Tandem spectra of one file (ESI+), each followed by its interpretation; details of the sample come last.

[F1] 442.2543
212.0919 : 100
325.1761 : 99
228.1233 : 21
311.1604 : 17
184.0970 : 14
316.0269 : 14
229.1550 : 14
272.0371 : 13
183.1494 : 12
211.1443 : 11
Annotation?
Ion C21H36N3O7+, likely [M+H]+ of C21H35N3O7; structure open. Estimated probability 0.94. Elutes at 207 s.
Peak formulas, by exact mass: 183.1494 C10H19N2O+; 184.0970 C9H14NO3+; 211.1443 C11H19N2O2+; 212.0919 C10H14NO4+; 228.1233 C11H18NO4+; 229.1550 C11H21N2O3+; 311.1604 C15H23N2O5+; 325.1761 C16H25N2O5+

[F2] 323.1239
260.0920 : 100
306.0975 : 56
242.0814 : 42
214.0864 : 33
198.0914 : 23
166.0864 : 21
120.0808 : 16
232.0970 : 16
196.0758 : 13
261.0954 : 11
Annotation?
The ion is C15H19N2O6+. Likely class: Carboxylic acids and derivatives. Estimated probability 1.00. Elutes at 207 s.
Peak formulas, by exact mass: 166.0864 C9H12NO2+; 196.0758 C13H10NO+; 198.0914 C13H12NO+; 214.0864 C13H12NO2+; 232.0970 C13H14NO3+ (C2H5NO3 lost); 242.0814 C14H12NO3+ (CH7NO3 lost); 260.0920 C14H14NO4+ (CH5NO2 lost); 306.0975 C15H16NO6+ (NH3 lost)

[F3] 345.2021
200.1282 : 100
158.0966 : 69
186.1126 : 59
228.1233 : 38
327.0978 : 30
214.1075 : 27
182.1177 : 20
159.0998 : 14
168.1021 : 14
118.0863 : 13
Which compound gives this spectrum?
Ion C16H29N2O6+, likely [M+H]+ of C16H28N2O6; structure open. Likely class: Carboxylic acids and derivatives. Estimated probability 0.97. Elutes at 209 s.
Peak formulas, by exact mass: 118.0863 C5H12NO2+; 158.0966 C11H12N+; 168.1021 C9H14NO2+; 182.1177 C10H16NO2+; 186.1126 C9H16NO3+; 200.1282 C10H18NO3+; 214.1075 C10H16NO4+; 228.1233 C11H18NO4+

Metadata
Species: Streptomyces sp. BK438
MS platform: Q Exactive
Sample: extract: methanol-water (1:1); strain: Streptomyces sp. BK438; medium: R2A; material: culture supernatant; method: C18 reverse phase, positive mode, Q Exactive
Dataset: Populus trees 153 microbial isolates
